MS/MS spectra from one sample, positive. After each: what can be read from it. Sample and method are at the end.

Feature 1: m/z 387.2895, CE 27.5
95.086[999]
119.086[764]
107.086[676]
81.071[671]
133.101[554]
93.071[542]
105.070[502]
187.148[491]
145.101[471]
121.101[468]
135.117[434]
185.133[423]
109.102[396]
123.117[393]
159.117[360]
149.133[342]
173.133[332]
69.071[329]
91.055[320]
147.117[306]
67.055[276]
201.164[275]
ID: Ion formula C25H39O3+; adduct and structure open. (p = 1.00).
Fragment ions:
  67.055 = C5H7+
  69.071 = C5H9+
  81.071 = C6H9+
  91.055 = C7H7+
  93.071 = C7H9+
  95.086 = C7H11+
  105.070 = C8H9+
  107.086 = C8H11+
  109.102 = C8H13+
  119.086 = C9H11+
  121.101 = C9H13+
  123.117 = C9H15+
  133.101 = C10H13+
  135.117 = C10H15+
  145.101 = C11H13+
  147.117 = C11H15+
  149.133 = C11H17+
  159.117 = C12H15+
  173.133 = C13H17+
  185.133 = C14H17+
  187.148 = C14H19+
  201.164 = C15H21+

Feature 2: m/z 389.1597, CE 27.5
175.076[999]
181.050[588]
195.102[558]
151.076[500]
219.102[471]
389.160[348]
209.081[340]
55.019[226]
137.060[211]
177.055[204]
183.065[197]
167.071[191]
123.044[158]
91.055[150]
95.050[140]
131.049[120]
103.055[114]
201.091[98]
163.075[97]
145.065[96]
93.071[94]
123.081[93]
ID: Ion formula C21H25O7+; adduct and structure open. (p = 1.00).
Fragment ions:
  55.019 = C3H3O+
  91.055 = C7H7+
  93.071 = C7H9+
  95.050 = C6H7O+
  103.055 = C8H7+
  123.044 = C7H7O2+
  123.081 = C8H11O+
  131.049 = C9H7O+
  137.060 = C8H9O2+
  145.065 = C10H9O+
  151.076 = C9H11O2+
  163.075 = C10H11O2+
  167.071 = C9H11O3+
  175.076 = C11H11O2+
  177.055 = C10H9O3+
  181.050 = C9H9O4+
  183.065 = C9H11O4+
  195.102 = C11H15O3+
  201.091 = C13H13O2+
  209.081 = C11H13O4+
  219.102 = C13H15O3+
  389.160 = precursor

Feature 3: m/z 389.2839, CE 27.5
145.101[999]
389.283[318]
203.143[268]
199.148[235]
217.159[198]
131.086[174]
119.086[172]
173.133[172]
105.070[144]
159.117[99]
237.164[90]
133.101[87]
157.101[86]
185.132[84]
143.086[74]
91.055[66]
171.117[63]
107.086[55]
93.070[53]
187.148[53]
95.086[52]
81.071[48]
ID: Tentative composition C28H37O+. (p = 0.83).
Fragment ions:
  81.071 = C6H9+
  91.055 = C7H7+
  93.070 = C7H9+
  95.086 = C7H11+
  105.070 = C8H9+
  107.086 = C8H11+
  119.086 = C9H11+
  131.086 = C10H11+
  133.101 = C10H13+
  143.086 = C11H11+
  145.101 = C11H13+
  157.101 = C12H13+
  159.117 = C12H15+
  171.117 = C13H15+
  173.133 = C13H17+
  185.132 = C14H17+
  187.148 = C14H19+
  199.148 = C15H19+
  203.143 = C14H19O+
  217.159 = C15H21O+
  237.164 = C18H21+
  389.283 = precursor

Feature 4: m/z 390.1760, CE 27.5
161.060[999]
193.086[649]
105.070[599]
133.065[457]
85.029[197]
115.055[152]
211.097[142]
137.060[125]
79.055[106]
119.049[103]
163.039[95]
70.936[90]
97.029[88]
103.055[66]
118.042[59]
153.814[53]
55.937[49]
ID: Formula C17H24O9, ion [M+NH4]+. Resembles Syringin (COc1cc(C=CCO)cc(OC)c1OC1OC(CO)C(O)C(O)C1O) but not peak for peak; possibly an isomer. (Organooxygen compounds).
Fragment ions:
  79.055 = C6H7+
  85.029 = C4H5O2+
  97.029 = C5H5O2+
  103.055 = C8H7+
  105.070 = C8H9+
  115.055 = C9H7+
  119.049 = C8H7O+
  133.065 = C9H9O+
  137.060 = C8H9O2+
  161.060 = C10H9O2+
  163.039 = C9H7O3+
  193.086 = C11H13O3+
  211.097 = C11H15O4+

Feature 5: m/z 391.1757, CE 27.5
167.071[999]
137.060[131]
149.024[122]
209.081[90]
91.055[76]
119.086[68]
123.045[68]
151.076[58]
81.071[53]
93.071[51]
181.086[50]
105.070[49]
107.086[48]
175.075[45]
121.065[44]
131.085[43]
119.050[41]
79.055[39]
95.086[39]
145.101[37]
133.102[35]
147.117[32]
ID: Ion formula C21H27O7+; adduct and structure open. (p = 1.00).
Fragment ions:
  81.071 = C6H9+
  91.055 = C7H7+
  93.071 = C7H9+
  105.070 = C8H9+
  107.086 = C8H11+
  119.050 = C8H7O+
  119.086 = C9H11+
  121.065 = C8H9O+
  123.045 = C7H7O2+
  131.085 = C10H11+
  137.060 = C8H9O2+
  149.024 = C8H5O3+
  151.076 = C9H11O2+
  167.071 = C9H11O3+
  175.075 = C11H11O2+
  181.086 = C10H13O3+
  209.081 = C11H13O4+

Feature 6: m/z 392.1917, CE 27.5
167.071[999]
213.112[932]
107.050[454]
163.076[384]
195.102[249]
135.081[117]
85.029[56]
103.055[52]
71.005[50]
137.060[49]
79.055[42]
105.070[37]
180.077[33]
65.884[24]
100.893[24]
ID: C17H30NO9+; most likely C17H26O9 as [M+NH4]+. No structure assigned. Class: Organooxygen compounds. (p = 0.99).
Possible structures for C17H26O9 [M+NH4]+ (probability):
  Dihydrosyringin, COc1cc(CCCO)cc(OC)c1OC1OC(CO)C(O)C(O)C1O, p=47%
  other, p=53%
Fragment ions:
  79.055 = C6H7+
  85.029 = C4H5O2+
  103.055 = C8H7+
  107.050 = C7H7O+
  135.081 = C9H11O+
  137.060 = C8H9O2+
  163.076 = C10H11O2+
  167.071 = C9H11O3+
  195.102 = C11H15O3+
  213.112 = C11H17O4+

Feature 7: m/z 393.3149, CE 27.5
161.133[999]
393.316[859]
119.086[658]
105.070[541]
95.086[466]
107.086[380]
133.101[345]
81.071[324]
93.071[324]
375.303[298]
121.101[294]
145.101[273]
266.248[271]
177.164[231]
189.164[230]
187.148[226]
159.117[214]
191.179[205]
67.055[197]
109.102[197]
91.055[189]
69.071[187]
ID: Ion formula C28H41O+; adduct and structure open. (p = 0.99).
Fragment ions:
  67.055 = C5H7+
  69.071 = C5H9+
  81.071 = C6H9+
  91.055 = C7H7+
  93.071 = C7H9+
  95.086 = C7H11+
  105.070 = C8H9+
  107.086 = C8H11+
  109.102 = C8H13+
  119.086 = C9H11+
  121.101 = C9H13+
  133.101 = C10H13+
  145.101 = C11H13+
  159.117 = C12H15+
  161.133 = C12H17+
  177.164 = C13H21+
  187.148 = C14H19+
  189.164 = C14H21+
  191.179 = C14H23+
  393.316 = precursor

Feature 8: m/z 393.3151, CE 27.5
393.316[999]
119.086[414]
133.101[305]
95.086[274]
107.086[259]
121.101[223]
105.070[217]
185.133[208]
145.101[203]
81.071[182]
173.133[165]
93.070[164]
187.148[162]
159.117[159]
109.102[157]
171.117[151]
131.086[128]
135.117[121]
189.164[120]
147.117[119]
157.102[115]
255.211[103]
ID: Ion formula C28H41O+; adduct and structure open. (p = 0.99).
Fragment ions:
  81.071 = C6H9+
  93.070 = C7H9+
  95.086 = C7H11+
  105.070 = C8H9+
  107.086 = C8H11+
  109.102 = C8H13+
  119.086 = C9H11+
  121.101 = C9H13+
  131.086 = C10H11+
  133.101 = C10H13+
  135.117 = C10H15+
  145.101 = C11H13+
  147.117 = C11H15+
  157.102 = C12H13+
  159.117 = C12H15+
  171.117 = C13H15+
  173.133 = C13H17+
  185.133 = C14H17+
  187.148 = C14H19+
  189.164 = C14H21+
  255.211 = C19H27+
  393.316 = precursor

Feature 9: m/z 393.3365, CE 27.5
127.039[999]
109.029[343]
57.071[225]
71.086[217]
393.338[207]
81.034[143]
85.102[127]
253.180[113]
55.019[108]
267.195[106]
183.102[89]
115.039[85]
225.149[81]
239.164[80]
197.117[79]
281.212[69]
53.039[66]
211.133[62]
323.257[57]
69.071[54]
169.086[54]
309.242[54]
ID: Ion formula C25H45O3+; adduct and structure open. (p = 0.99).
Fragment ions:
  53.039 = C4H5+
  55.019 = C3H3O+
  57.071 = C4H9+
  69.071 = C5H9+
  71.086 = C5H11+
  81.034 = C5H5O+
  85.102 = C6H13+
  109.029 = C6H5O2+
  115.039 = C5H7O3+
  127.039 = C6H7O3+
  169.086 = C9H13O3+
  183.102 = C10H15O3+
  197.117 = C11H17O3+
  211.133 = C12H19O3+
  225.149 = C13H21O3+
  239.164 = C14H23O3+
  253.180 = C15H25O3+
  267.195 = C16H27O3+
  281.212 = C17H29O3+
  309.242 = C19H33O3+ (loss of C6H12)
  393.338 = precursor

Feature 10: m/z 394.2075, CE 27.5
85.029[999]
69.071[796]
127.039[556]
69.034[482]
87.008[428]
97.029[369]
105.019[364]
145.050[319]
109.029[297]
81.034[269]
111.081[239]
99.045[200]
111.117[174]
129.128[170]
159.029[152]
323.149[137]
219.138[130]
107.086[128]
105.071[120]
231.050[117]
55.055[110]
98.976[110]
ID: C17H32NO9+; most likely C17H28O9 as [M+NH4]+. No structure assigned. (p = 0.97).
Possible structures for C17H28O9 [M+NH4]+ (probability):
  C=CCCCCCCOC1OC(COC(=O)CC(=O)O)C(O)C(O)C1O (in silico), p=14%
  other, p=86%
Fragment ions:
  55.055 = C4H7+
  69.034 = C4H5O+
  69.071 = C5H9+
  81.034 = C5H5O+
  85.029 = C4H5O2+
  87.008 = C3H3O3+
  97.029 = C5H5O2+
  99.045 = C5H7O2+
  105.019 = C3H5O4+
  105.071 = C8H9+
  107.086 = C8H11+
  109.029 = C6H5O2+
  111.081 = C7H11O+
  111.117 = C8H15+
  127.039 = C6H7O3+
  129.128 = C8H17O+
  145.050 = C6H9O4+
  159.029 = C6H7O5+
  219.138 = C14H19O2+
  323.149 = C17H23O6+ (loss of H9NO3)

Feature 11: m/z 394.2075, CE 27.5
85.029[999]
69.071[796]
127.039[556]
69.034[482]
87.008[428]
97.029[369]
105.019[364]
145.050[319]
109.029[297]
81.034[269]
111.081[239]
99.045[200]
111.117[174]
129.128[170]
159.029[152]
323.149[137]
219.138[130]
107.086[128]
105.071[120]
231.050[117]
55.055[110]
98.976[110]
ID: C17H32NO9+; most likely C17H28O9 as [M+NH4]+. No structure assigned. (p = 0.97).
Possible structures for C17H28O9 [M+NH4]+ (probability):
  C=CCCCCCCOC1OC(COC(=O)CC(=O)O)C(O)C(O)C1O (in silico), p=14%
  other, p=86%
Fragment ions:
  55.055 = C4H7+
  69.034 = C4H5O+
  69.071 = C5H9+
  81.034 = C5H5O+
  85.029 = C4H5O2+
  87.008 = C3H3O3+
  97.029 = C5H5O2+
  99.045 = C5H7O2+
  105.019 = C3H5O4+
  105.071 = C8H9+
  107.086 = C8H11+
  109.029 = C6H5O2+
  111.081 = C7H11O+
  111.117 = C8H15+
  127.039 = C6H7O3+
  129.128 = C8H17O+
  145.050 = C6H9O4+
  159.029 = C6H7O5+
  219.138 = C14H19O2+
  323.149 = C17H23O6+ (loss of H9NO3)

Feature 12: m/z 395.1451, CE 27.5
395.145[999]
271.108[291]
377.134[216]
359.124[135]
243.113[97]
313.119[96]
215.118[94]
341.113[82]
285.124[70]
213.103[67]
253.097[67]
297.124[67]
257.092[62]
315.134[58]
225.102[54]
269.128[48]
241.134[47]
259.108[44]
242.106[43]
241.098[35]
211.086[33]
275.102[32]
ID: C18H23N2O8+; most likely C18H22N2O8 as [M+H]+. No structure assigned. (p = 0.93).
Fragment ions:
  211.086 = C13H11N2O+
  213.103 = C13H13N2O+
  215.118 = C13H15N2O+
  225.102 = C14H13N2O+
  241.098 = C14H13N2O2+
  241.134 = C15H17N2O+
  242.106 = C14H14N2O2+•
  243.113 = C14H15N2O2+
  253.097 = C15H13N2O2+
  257.092 = C14H13N2O3+
  259.108 = C14H15N2O3+
  271.108 = C15H15N2O3+
  275.102 = C14H15N2O4+
  285.124 = C16H17N2O3+
  297.124 = C17H17N2O3+ (loss of CH6O5)
  313.119 = C17H17N2O4+ (loss of CH6O4)
  315.134 = C17H19N2O4+ (loss of CH4O4)
  341.113 = C18H17N2O5+ (loss of 3 H2O)
  359.124 = C18H19N2O6+ (loss of 2 H2O)
  377.134 = C18H21N2O7+ (loss of H2O)
  395.145 = precursor

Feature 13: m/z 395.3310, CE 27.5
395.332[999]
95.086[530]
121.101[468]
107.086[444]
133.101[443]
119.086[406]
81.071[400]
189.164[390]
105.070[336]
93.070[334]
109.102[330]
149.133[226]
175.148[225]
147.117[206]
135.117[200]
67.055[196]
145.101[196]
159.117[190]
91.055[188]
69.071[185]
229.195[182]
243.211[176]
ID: Ion formula C28H43O+; adduct and structure open. (p = 0.97).
Fragment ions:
  67.055 = C5H7+
  69.071 = C5H9+
  81.071 = C6H9+
  91.055 = C7H7+
  93.070 = C7H9+
  95.086 = C7H11+
  105.070 = C8H9+
  107.086 = C8H11+
  109.102 = C8H13+
  119.086 = C9H11+
  121.101 = C9H13+
  133.101 = C10H13+
  135.117 = C10H15+
  145.101 = C11H13+
  147.117 = C11H15+
  149.133 = C11H17+
  159.117 = C12H15+
  175.148 = C13H19+
  189.164 = C14H21+
  229.195 = C17H25+
  243.211 = C18H27+
  395.332 = precursor

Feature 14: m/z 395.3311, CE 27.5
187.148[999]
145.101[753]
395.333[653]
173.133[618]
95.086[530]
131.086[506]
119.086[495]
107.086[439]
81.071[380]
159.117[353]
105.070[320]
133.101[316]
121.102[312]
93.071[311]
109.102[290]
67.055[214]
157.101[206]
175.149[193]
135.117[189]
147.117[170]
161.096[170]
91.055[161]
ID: Ion formula C28H43O+; adduct and structure open. (p = 0.97).
Fragment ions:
  67.055 = C5H7+
  81.071 = C6H9+
  91.055 = C7H7+
  93.071 = C7H9+
  95.086 = C7H11+
  105.070 = C8H9+
  107.086 = C8H11+
  109.102 = C8H13+
  119.086 = C9H11+
  121.102 = C9H13+
  131.086 = C10H11+
  133.101 = C10H13+
  135.117 = C10H15+
  145.101 = C11H13+
  147.117 = C11H15+
  157.101 = C12H13+
  159.117 = C12H15+
  161.096 = C11H13O+
  173.133 = C13H17+
  175.149 = C13H19+
  187.148 = C14H19+
  395.333 = precursor

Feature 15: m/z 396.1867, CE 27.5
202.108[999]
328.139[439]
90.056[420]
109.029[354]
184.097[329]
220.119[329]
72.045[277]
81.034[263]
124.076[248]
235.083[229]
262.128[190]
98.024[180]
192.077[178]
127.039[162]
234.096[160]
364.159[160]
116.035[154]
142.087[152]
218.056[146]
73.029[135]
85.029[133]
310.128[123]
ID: C16H30NO10+; most likely C16H29NO10 as [M+H]+. No structure assigned. (p = 0.96).
Possible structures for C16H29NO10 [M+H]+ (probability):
  COC1OC(COC(=O)CCNC(=O)C(O)C(C)(C)CO)C(O)C(O)C1O (in silico), p=18%
  other, p=82%
Fragment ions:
  72.045 = C3H6NO+
  73.029 = C3H5O2+
  81.034 = C5H5O+
  85.029 = C4H5O2+
  90.056 = C3H8NO2+
  98.024 = C4H4NO2+
  109.029 = C6H5O2+
  116.035 = C4H6NO3+
  124.076 = C7H10NO+
  127.039 = C6H7O3+
  142.087 = C7H12NO2+
  184.097 = C9H14NO3+
  202.108 = C9H16NO4+
  220.119 = C9H18NO5+
  262.128 = C11H20NO6+
  310.128 = C15H20NO6+ (loss of CH10O4)
  328.139 = C15H22NO7+ (loss of CH8O3)

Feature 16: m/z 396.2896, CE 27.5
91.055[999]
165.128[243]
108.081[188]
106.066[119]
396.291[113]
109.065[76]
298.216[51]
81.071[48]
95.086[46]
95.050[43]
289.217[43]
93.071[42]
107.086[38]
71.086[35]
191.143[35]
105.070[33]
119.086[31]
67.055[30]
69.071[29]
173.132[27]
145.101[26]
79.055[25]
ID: Ion formula C26H38NO2+; adduct and structure open. (p = 0.98).
Fragment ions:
  81.071 = C6H9+
  91.055 = C7H7+
  93.071 = C7H9+
  95.050 = C6H7O+
  95.086 = C7H11+
  106.066 = C7H8N+
  108.081 = C7H10N+
  109.065 = C7H9O+
  165.128 = C11H17O+
  289.217 = C19H29O2+
  396.291 = precursor

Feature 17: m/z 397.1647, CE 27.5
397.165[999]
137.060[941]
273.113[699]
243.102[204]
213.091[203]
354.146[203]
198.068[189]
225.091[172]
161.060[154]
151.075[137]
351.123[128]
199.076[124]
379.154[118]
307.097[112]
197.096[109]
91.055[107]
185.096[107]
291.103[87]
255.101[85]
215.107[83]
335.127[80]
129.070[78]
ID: Ion formula C23H25O6+; adduct and structure open. (p = 0.98).
Fragment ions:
  91.055 = C7H7+
  129.070 = C10H9+
  137.060 = C8H9O2+
  151.075 = C9H11O2+
  161.060 = C10H9O2+
  185.096 = C13H13O+
  197.096 = C14H13O+
  198.068 = C13H10O2+•
  199.076 = C13H11O2+
  213.091 = C14H13O2+
  215.107 = C14H15O2+
  225.091 = C15H13O2+
  243.102 = C15H15O3+
  255.101 = C16H15O3+
  273.113 = C16H17O4+
  291.103 = C19H15O3+
  307.097 = C19H15O4+ (loss of C4H10O2)
  351.123 = C21H19O5+ (loss of C2H6O)
  354.146 = C21H22O5+•
  379.154 = C23H23O5+ (loss of H2O)
  397.165 = precursor

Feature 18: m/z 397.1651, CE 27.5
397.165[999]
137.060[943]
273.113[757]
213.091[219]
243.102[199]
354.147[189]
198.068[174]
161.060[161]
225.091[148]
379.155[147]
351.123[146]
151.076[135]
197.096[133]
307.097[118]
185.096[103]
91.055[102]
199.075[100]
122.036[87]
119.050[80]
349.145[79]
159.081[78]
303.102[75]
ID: Ion formula C23H25O6+; adduct and structure open. (p = 0.98).
Fragment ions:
  91.055 = C7H7+
  119.050 = C8H7O+
  137.060 = C8H9O2+
  151.076 = C9H11O2+
  159.081 = C11H11O+
  161.060 = C10H9O2+
  185.096 = C13H13O+
  197.096 = C14H13O+
  198.068 = C13H10O2+•
  199.075 = C13H11O2+
  213.091 = C14H13O2+
  225.091 = C15H13O2+
  243.102 = C15H15O3+
  273.113 = C16H17O4+
  303.102 = C20H15O3+ (loss of C3H10O3)
  307.097 = C19H15O4+ (loss of C4H10O2)
  349.145 = C22H21O4+ (loss of CH4O2)
  351.123 = C21H19O5+ (loss of C2H6O)
  354.147 = C21H22O5+•
  379.155 = C23H23O5+ (loss of H2O)
  397.165 = precursor

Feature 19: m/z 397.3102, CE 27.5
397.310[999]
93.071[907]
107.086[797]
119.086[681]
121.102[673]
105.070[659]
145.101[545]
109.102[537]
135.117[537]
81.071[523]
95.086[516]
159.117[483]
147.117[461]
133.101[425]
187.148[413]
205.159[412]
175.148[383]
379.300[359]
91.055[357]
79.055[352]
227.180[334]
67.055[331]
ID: Ion formula C27H41O2+; adduct and structure open. Class: Steroids and steroid derivatives. (p = 1.00).
Possible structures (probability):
  3beta,7alpha-Dihydroxy-5-cholestenoate, CC(CCCC(C)C1CCC2C3C(O)C=C4CC(O)CCC4(C)C3CCC12C)C(=O)O as [M+H-2H2O]+, p=22%
  CC(CCCC(C)C1CCC2C3C=CC4=CC(O)CCC4(C)C3CCC12C)C(=O)O as [M+H-H2O]+, p=4%
  3beta,4beta-dihydroxycholest-5-en-26-oate, CC(CCCC(C)C1CCC2C3CC=C4C(O)C(O)CCC4(C)C3CCC12C)C(=O)O as [M+H-2H2O]+, p=4%
  other, p=70%
Fragment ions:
  67.055 = C5H7+
  79.055 = C6H7+
  81.071 = C6H9+
  91.055 = C7H7+
  93.071 = C7H9+
  95.086 = C7H11+
  105.070 = C8H9+
  107.086 = C8H11+
  109.102 = C8H13+
  119.086 = C9H11+
  121.102 = C9H13+
  133.101 = C10H13+
  135.117 = C10H15+
  145.101 = C11H13+
  147.117 = C11H15+
  159.117 = C12H15+
  175.148 = C13H19+
  187.148 = C14H19+
  205.159 = C14H21O+
  227.180 = C17H23+
  379.300 = C27H39O+ (loss of H2O)
  397.310 = precursor

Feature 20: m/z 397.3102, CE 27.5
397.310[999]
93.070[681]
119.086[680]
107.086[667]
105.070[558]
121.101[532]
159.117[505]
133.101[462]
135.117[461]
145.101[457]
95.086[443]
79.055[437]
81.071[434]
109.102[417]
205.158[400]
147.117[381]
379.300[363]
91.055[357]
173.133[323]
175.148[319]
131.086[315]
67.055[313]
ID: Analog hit: enoxolone | CC1(C(=O)O)CCC2(C)CCC3(C)C(=CC(=O)C4C5(C)CCC(O)C(C)(C)C5CCC43C)C2C1 | [M+H-H2O]+ | delta -56.0262 | -C3H4O. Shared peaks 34, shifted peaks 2. That gives C27H41O2+. The formula is firmer than the structure.
Fragment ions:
  67.055 = C5H7+
  79.055 = C6H7+
  81.071 = C6H9+
  91.055 = C7H7+
  93.070 = C7H9+
  95.086 = C7H11+
  105.070 = C8H9+
  107.086 = C8H11+
  109.102 = C8H13+
  119.086 = C9H11+
  121.101 = C9H13+
  131.086 = C10H11+
  133.101 = C10H13+
  135.117 = C10H15+
  145.101 = C11H13+
  147.117 = C11H15+
  159.117 = C12H15+
  173.133 = C13H17+
  175.148 = C13H19+
  379.300 = C27H39O+ (loss of H2O)
  397.310 = precursor

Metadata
Study organism: Rosa multiflora
Acquired on: Q Exactive
Study: Reference metabolome of Rosa multiflora, several tissues, redundant spectra removed
